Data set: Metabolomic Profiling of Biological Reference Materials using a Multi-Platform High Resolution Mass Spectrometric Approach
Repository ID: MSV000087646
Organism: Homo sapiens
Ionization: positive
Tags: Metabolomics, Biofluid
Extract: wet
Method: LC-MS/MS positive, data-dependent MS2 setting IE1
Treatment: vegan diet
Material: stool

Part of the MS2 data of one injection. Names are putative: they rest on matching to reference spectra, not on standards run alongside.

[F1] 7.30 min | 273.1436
**over 30%** 273.1456 [precursor]
**5 to 30%** 255.1335 [C12H19N2O4+ (loss of H2O)], 227.1402, 156.0655 [C7H10NO3+], 130.0863 [C6H12NO2+], 116.0707 [C5H10NO2+], 84.0809 [C5H10N+]
**up to 5%** 255.1733, 237.1241 [C12H17N2O3+ (loss of 2 H2O)], 225.1235 [C11H17N2O3+ (loss of CH4O2)], 209.1293 [C11H17N2O2+ (loss of CH2O2 + H2O)], 185.1297, 184.0611 [C8H10NO4+ (loss of C4H11NO)], 181.0981, 172.0972 [C8H14NO3+], 128.1077 [C7H14NO+], 118.0865 [C5H12NO2+], 112.0760 [C6H10NO+], 100.0759 [C5H10NO+], 86.0967 [C5H12N+], 70.0652 [C4H8N+], 68.0498 [C4H6N+]
Interpretation: Likely formula C12H20N2O5 ([M+H]+, ion C12H21N2O5+). Likely class: Carboxylic acids and derivatives. (p = 0.93)

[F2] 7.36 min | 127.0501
**over 30%** 127.0500 [precursor]
**5 to 30%** 110.0236 [C5H4NO2+ (loss of NH3)], 109.0396 [C5H5N2O+ (loss of H2O)], 84.0444 [C4H6NO+ (loss of HNCO)]
**up to 5%** 110.0776, 82.0287 [C4H4NO+ (loss of CH3NO)], 56.0498 [C3H6N+ (loss of C2HNO2)]
Interpretation: Thymine, C5H6N2O2, [M+H]+, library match (level 2). SMILES Cc1cnc(O)nc1O. Belongs to Diazines.

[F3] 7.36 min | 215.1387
**over 30%** 116.0705 [C5H10NO2+ (piece *N1CCCC1C(=O)O)], 72.0808 [C4H10N+ valine immonium]
**5 to 30%** 215.1389 [precursor], 198.0761, 86.0964 [C5H12N+], 70.0651 [C4H8N+ pyrrolinium (proline/pyrrolidine immonium)]
Interpretation: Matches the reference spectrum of Valylproline. Formula C10H18N2O3, ion [M+H]+, structure CC(C)C(N)C(=O)N1CCCC1C(=O)O. (Organic acids and derivatives > Carboxylic acids and derivatives)

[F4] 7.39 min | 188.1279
**over 30%** 188.1282 [precursor], 170.1174 [C9H16NO2+ (loss of H2O)], 152.1069 [C9H14NO+ (loss of 2 H2O)], 142.0864 [C7H12NO2+ (loss of C2H6O)], 109.1012 [C8H13+ (loss of CH5NO3)]
**5 to 30%** 170.0814, 153.0910 [C9H13O2+ (loss of H2O + NH3)], 142.1226 [C8H16NO+ (loss of CH2O2)], 134.0965 [C9H12N+ (loss of 3 H2O)], 128.1072 [C7H14NO+ (loss of C2H4O2)], 125.0962 [C8H13O+ (loss of CH5NO2)], 125.0596 [C7H9O2+ (loss of C2H9NO)], 124.1119 [C8H14N+ (loss of CH2O2 + H2O)], 107.0855 [C8H11+ (loss of CH7NO3)], 98.0600 [C5H8NO+ (loss of C4H10O2)], 97.0648 [C6H9O+ (loss of C3H9NO2)], 84.0445 [C4H6NO+], 70.0652 [C4H8N+], 67.0542 [C5H7+]
Interpretation: Composition C9H18NO3+; not identified further. (p = 0.99)

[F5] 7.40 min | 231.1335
**over 30%** 128.1069 [C7H14NO+], 72.0808 [C4H10N+]
**5 to 30%** 231.1335 [precursor], 213.1230 [C10H17N2O3+ (loss of H2O)], 184.1173, 132.0654 [C5H10NO3+ (loss of C5H9NO)], 126.0913 [C7H12NO+], 118.0497 [C4H8NO3+], 115.0390 [C5H7O3+], 101.0231 [C4H5O3+], 97.0283 [C5H5O2+], 86.0964 [C5H12N+], 86.0601 [C4H8NO+], 84.0808 [C5H10N+]
**up to 5%** 195.0652, 189.1066, 185.1281 [C9H17N2O2+ (loss of CH2O2)], 130.0863 [C6H12NO2+], 125.0234 [C6H5O3+], 120.0808 [C8H10N+], 113.0601 [C6H9O2+], 99.0441 [C5H7O2+]
Interpretation: Likely formula C10H18N2O4 ([M+H]+, ion C10H19N2O4+). (p = 0.93)

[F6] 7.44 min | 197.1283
**over 30%** 197.1284 [precursor]
**5 to 30%** 138.0913 [C8H12NO+ (loss of C2H5NO)], 129.0659 [C5H9N2O2+ (loss of C5H8)], 97.0760 [C5H9N2+], 86.0964 [C5H12N+], 84.0444 [C4H6NO+]
**up to 5%** 179.1186 [C10H15N2O+ (loss of H2O)], 179.0686, 169.1334 [C9H17N2O+ (loss of CO)], 169.0496, 155.1181 [C8H15N2O+ (loss of C2H2O)], 153.0738, 151.0751 [C9H11O2+ (loss of CH6N2)], 141.0543, 138.0551 [C7H8NO2+ (loss of C3H9N)], 137.0708 [C7H9N2O+ (loss of C3H8O)], 123.0443 [C7H7O2+ (loss of C3H10N2)], 101.0597 [C5H9O2+ (loss of C5H8N2)], 94.0652 [C6H8N+], 69.0700 [C5H9+], 60.0558, 55.0544 [C4H7+]
Interpretation: Composition C10H17N2O2+; not identified further. Likely class: Carboxylic acids and derivatives. (p = 1.00)

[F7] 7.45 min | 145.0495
**over 30%** 127.0389 [C6H7O3+ (loss of H2O)], 122.0192, 99.0440 [C5H7O2+ (loss of CH2O2)]
**5 to 30%** 145.0496 [precursor], 121.9661, 116.9662, 85.0284 [C4H5O2+ (loss of C2H4O2)], 81.0699, 81.0333 [C5H5O+ (loss of CH2O2 + H2O)], 73.0107, 71.0492 [C4H7O+ (loss of C2H2O3)], 53.0389 [C4H5+ (loss of C2H4O4)]
**up to 5%** 117.0698, 85.0647, 84.9596, 57.0338 [C3H5O+ (loss of C3H4O3)], 55.0181 [C3H3O+ (loss of C3H6O3)]
Interpretation: Composition C6H9O4+; not identified further. (p = 1.00)

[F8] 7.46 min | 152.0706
**over 30%** 152.0704 [precursor], 110.0600 [C6H8NO+ (loss of C2H2O)]
**5 to 30%** 134.0601 [C8H8NO+ (loss of H2O)], 124.0757 [C7H10NO+ (loss of CO)]
**up to 5%** 135.0439 [C8H7O2+ (loss of NH3)], 134.0959, 124.0398 [C6H6NO2+ (loss of C2H4)], 107.9595, 107.0491 [C7H7O+ (loss of CH3NO)], 106.0652 [C7H8N+ (loss of CH2O2)], 96.0806 [C6H10N+ (loss of C2O2)], 84.0807
Interpretation: Composition C8H10NO2+; not identified further. (p = 1.00)

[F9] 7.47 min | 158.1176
**over 30%** 158.1174 [precursor], 140.0705, 125.0025, 112.1120 [C7H14N+ (loss of CH2O2)]
**5 to 30%** 112.0757 [C6H10NO+ (loss of C2H6O)], 106.9920, 97.0073, 83.0853 [C6H11+ (loss of C2H5NO2)], 76.0392 [C2H6NO2+ (loss of C6H10)]
Interpretation: Likely formula C8H15NO2 ([M+H]+, ion C8H16NO2+). Likely class: Carboxylic acids and derivatives. (p = 0.93)

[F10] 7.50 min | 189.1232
**over 30%** 143.1179 [C7H15N2O+ (loss of CH2O2)], 132.1019 [C6H14NO2+ (loss of C2H3NO)], 86.0964 [C5H12N+]
**5 to 30%** 75.0553 [C2H7N2O+]
**up to 5%** 189.1250 [precursor]
Interpretation: Likely formula C8H16N2O3 ([M+H]+, ion C8H17N2O3+). Likely class: Carboxylic acids and derivatives. (p = 0.97).
Possible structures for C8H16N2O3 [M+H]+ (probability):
Gly-Ile, CCC(C)C(NC(=O)CN)C(=O)O (0.15)
Gly-Leu, CC(C)CC(NC(=O)CN)C(=O)O (0.12)
other (0.73)

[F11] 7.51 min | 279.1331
**over 30%** 279.1333 [precursor], 261.1231 [C14H17N2O3+ (loss of H2O)]
**up to 5%** 261.0876
Interpretation: Level 4: C14H18N2O4 | [M+H]+.

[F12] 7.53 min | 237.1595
**over 30%** 237.1596 [precursor], 137.1074 [C8H13N2+], 101.0597 [C5H9O2+]
**5 to 30%** 219.1128, 83.0492 [C5H7O+], 55.0545 [C4H7+]
**up to 5%** 219.0697, 192.1014 [C11H14NO2+ (loss of C2H7N)], 191.1180 [C11H15N2O+ (loss of C2H6O)], 137.0712 [C7H9N2O+], 84.0807 [C5H10N+], 59.0494 [C3H7O+]
Interpretation: Composition C13H21N2O2+; not identified further. (p = 0.98)

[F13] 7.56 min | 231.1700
**over 30%** 231.1701 [precursor], 147.1128 [C6H15N2O2+ (loss of C5H8O)], 130.0863 [C6H12NO2+], 129.1022 [C6H13N2O+], 84.0807 [C5H10N+]
**5 to 30%** 214.1436 [C11H20NO3+ (loss of NH3)], 213.1596 [C11H21N2O2+ (loss of H2O)], 195.1491 [C11H19N2O+ (loss of 2 H2O)], 185.0924, 168.1384 [C10H18NO+ (loss of CH5NO2)], 158.0968, 86.0964 [C5H12N+], 85.0647 [C5H9O+], 57.0701 [C4H9+]
**up to 5%** 188.0709, 184.1167, 128.1069 [C7H14NO+]
Interpretation: Likely formula C11H22N2O3 ([M+H]+, ion C11H23N2O3+). Likely class: Carboxylic acids and derivatives. (p = 0.98).
Possible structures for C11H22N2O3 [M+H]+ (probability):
6-amino-2-(3-methylbutanoylamino)hexanoic acid, CC(C)CC(=O)NC(CCCCN)C(=O)O (0.12)
Lys-C5:0, CCCCC(=O)NC(CCCCN)C(=O)O (in silico) (0.12)
2-amino-6-(pentanoylamino)hexanoic acid, CCCCC(=O)NCCCCC(N)C(=O)O (in silico) (0.03)
other (0.73)

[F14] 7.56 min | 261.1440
**over 30%** 243.1336 [C11H19N2O4+ (loss of H2O)], 197.1283 [C10H17N2O2+ (loss of CH2O2 + H2O)], 132.1019 [C6H14NO2+]
**5 to 30%** 244.0966, 232.0968, 129.0658 [C5H9N2O2+], 102.0550 [C4H8NO2+], 86.0963 [C5H12N+], 84.0443 [C4H6NO+]
**up to 5%** 225.1229 [C11H17N2O3+ (loss of 2 H2O)]
Interpretation: Likely formula C11H20N2O5 ([M+H]+, ion C11H21N2O5+). Likely class: Carboxylic acids and derivatives. (p = 0.96).
Possible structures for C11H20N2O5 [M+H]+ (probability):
Glu-Leu, CC(C)CC(NC(=O)C(N)CCC(=O)O)C(=O)O (0.34)
glutamylisoleucine, CCC(C)C(NC(=O)C(N)CCC(=O)O)C(=O)O (0.05)
other (0.61)

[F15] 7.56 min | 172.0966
**over 30%** 172.0966 [precursor], 144.1018 [C7H14NO2+ (loss of CO)], 126.0913 [C7H12NO+ (loss of CH2O2)], 101.0596 [C5H9O2+ (loss of C3H5NO)], 72.0444 [C3H6NO+]
**5 to 30%** 98.0964 [C6H12N+ (loss of C2H2O3)], 83.0490 [C5H7O+ (loss of C3H7NO2)], 55.0545 [C4H7+]
**up to 5%** 154.0859 [C8H12NO2+ (loss of H2O)], 148.9770, 59.0494 [C3H7O+]
Interpretation: Composition C8H14NO3+; not identified further. (p = 0.98)

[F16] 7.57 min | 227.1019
**over 30%** 227.1031 [precursor], 209.0920 [C10H13N2O3+ (loss of H2O)], 181.0971 [C9H13N2O2+ (loss of CH2O2)], 116.0705 [C5H10NO2+], 84.0443 [C4H6NO+], 70.0652 [C4H8N+]
**5 to 30%** 181.1331, 165.1023, 139.0865, 127.0501, 84.0807 [C5H10N+]
**up to 5%** 163.0856, 127.0585, 126.0552, 101.0598
Interpretation: C10H14N2O4, [M+H]+: PyroGlu-Pro or an isomer (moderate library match). O=C1CCC(C(=O)N2CCCC2C(=O)O)N1. Compound class: Organic acids and derivatives > Carboxylic acids and derivatives.

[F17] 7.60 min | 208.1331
**over 30%** 208.1330 [precursor], 108.0807 [C7H10N+]
**5 to 30%** 101.0596 [C5H9O2+]
**up to 5%** 83.0490 [C5H7O+], 55.0545 [C4H7+]
Interpretation: Composition C12H18NO2+; not identified further. (p = 1.00)

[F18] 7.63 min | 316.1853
**over 30%** 173.1284 [C8H17N2O2+], 116.0705 [C5H10NO2+]
**5 to 30%** 298.1277, 203.1027, 201.1226 [C9H17N2O3+], 155.1180 [C8H15N2O+], 152.0712, 129.1017 [C6H13N2O+], 128.1069, 86.0964 [C5H12N+], 84.0807 [C5H10N+], 72.0807 [C4H10N+], 70.0652 [C4H8N+]
**up to 5%** 301.8618, 298.1774, 280.1181, 219.2026
Interpretation: Level 3: related to the [M+H]+ ion of H-thr-pro-oh, CC(O)C(N)C(=O)N1CCCC1C(=O)O, with +C5H9NO (+99.0684 Da). 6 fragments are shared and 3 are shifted. Formula C14H25N3O5, [M+H]+. The formula is firmer than the structure.

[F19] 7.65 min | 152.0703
**over 30%** 152.0706 [precursor], 110.0600 [C6H8NO+ (loss of C2H2O)]
**5 to 30%** 134.0597 [C8H8NO+ (loss of H2O)], 124.0757 [C7H10NO+ (loss of CO)], 107.0490 [C7H7O+ (loss of CH3NO)]
**up to 5%** 134.0316, 129.0202, 110.0312, 108.0441 [C6H6NO+ (loss of C2H4O)], 107.9599, 106.0650 [C7H8N+ (loss of CH2O2)], 96.0806 [C6H10N+ (loss of C2O2)], 81.0699 [C6H9+ (loss of C2HNO2)], 67.0546 [C5H7+ (loss of C3H3NO2)]
Interpretation: Composition C8H10NO2+; not identified further. (p = 1.00)

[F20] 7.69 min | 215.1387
**over 30%** 215.1382 [precursor], 116.0706 [C5H10NO2+ (loss of C5H9NO)], 86.0964 [C5H12N+], 72.0808 [C4H10N+], 70.0652 [C4H8N+]
**5 to 30%** 197.0982, 187.0530, 169.1339 [C9H17N2O+ (loss of CH2O2)], 159.1131 [C7H15N2O2+ (loss of C3H4O)], 151.0757 [C9H11O2+ (loss of CH8N2O)], 118.0866 [C5H12NO2+ (loss of C5H7NO)], 112.1122 [C7H14N+], 102.0550 [C4H8NO2+], 74.0965 [C4H12N+], 55.0545 [C4H7+]
**up to 5%** 145.9715, 92.0783, 84.0448 [C4H6NO+]
Interpretation: Composition C10H19N2O3+; not identified further. Likely class: Carboxylic acids and derivatives. (p = 1.00)
